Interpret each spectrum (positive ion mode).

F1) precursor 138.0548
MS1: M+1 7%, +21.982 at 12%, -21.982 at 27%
above 20% of base peak: 94.065 [C6H8N+ (CO2 lost)] / 110.060 [C6H8NO+ (CO lost)] / 138.055 [C7H8NO2+ precursor] | 5-20%: 53.038 [C4H5+ (C3H3NO2 lost)] / 65.038 [C5H5+ (C2H3NO2 lost)] / 67.054 [C5H7+ (C2HNO2 lost)] / 78.034 [C5H4N+ (C2H4O2 lost)] / 79.041 / 92.049 [C6H6N+ (CH2O2 lost)] / 93.057 [C6H7N+•] / 96.044 [C5H6NO+ (C2H2O lost)] | below 5%: 42.034 [C2H4N+ (C5H4O2 lost)] / 45.929 / 84.888
Assignment: The ion is C7H8NO2+. Class: Pyridines and derivatives. Observed at 432 s. Collision energy 35.

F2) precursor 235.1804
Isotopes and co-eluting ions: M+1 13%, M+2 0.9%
above 20% of base peak: 86.096 [C5H12N+] / 87.099 | below 5%: 58.065 [C3H8N+]
Assignment: C14H23N2O+; most likely C14H22N2O as [M+H]+. No structure assigned. Class: Benzene and substituted derivatives. Observed at 433 s. Collision energy 35.

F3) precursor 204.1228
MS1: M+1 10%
above 20% of base peak: 85.028 [C4H5O2+] | 5-20%: 60.081 [C3H10N+]
Assignment: The ion is C9H18NO4+. Class: Carboxylic acids and derivatives. Observed at 434 s. Collision energy 35.

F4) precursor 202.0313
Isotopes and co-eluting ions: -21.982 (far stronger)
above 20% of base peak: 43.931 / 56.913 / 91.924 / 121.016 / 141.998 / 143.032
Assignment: Unknown. Observed at 435 s. Collision energy 35.

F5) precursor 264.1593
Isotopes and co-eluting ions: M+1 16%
above 20% of base peak: 88.075 [C4H10NO+] / 121.064 [C8H9O+] / 128.107 [C7H14NO+] / 149.096 [C10H13O+] | 5-20%: 70.065 [C4H8N+] / 109.064 [C7H9O+] / 264.159 [C15H22NO3+ precursor]
Assignment: The ion is C15H22NO3+. Observed at 435 s. Collision energy 35.

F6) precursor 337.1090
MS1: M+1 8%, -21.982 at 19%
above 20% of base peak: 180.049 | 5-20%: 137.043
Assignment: No confident match or formula. Observed at 435 s. Collision energy 35.

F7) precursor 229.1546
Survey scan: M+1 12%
above 20% of base peak: 70.065 [C4H8N+] / 142.086 [C7H12NO2+ (C4H9NO lost)] / 229.154 [C11H21N2O3+ precursor] | 5-20%: 58.065 [C3H8N+] / 60.081 [C3H10N+] / 96.081 [C6H10N+] / 114.054 [C5H8NO2+] | below 5%: 59.073 / 124.075 [C7H10NO+]
Assignment: The ion is C11H21N2O3+. Class: Carboxylic acids and derivatives. Observed at 435 s. Collision energy 35.
Ranked candidates for C11H20N2O3 [M]+: Tmap, CC(C(=O)N1CCCC1C(=O)[O-])[N+](C)(C)C, p=0.30; not listed, p=0.70

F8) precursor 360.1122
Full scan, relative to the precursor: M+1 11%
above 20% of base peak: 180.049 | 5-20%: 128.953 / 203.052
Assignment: Unassigned. Observed at 436 s. Collision energy 35.

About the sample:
Organism or sample type: Homo sapiens
MS platform: Thermo Orbitrap Fusion Lumos Tribrid
Treatment: CD19 CAR T cell therapy
Clinical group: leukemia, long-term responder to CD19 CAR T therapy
Material: bone marrow serum
Method: HILIC positive
Time: day 28 after CAR T infusion
This injection: sample source: Bone marrow serum
Study: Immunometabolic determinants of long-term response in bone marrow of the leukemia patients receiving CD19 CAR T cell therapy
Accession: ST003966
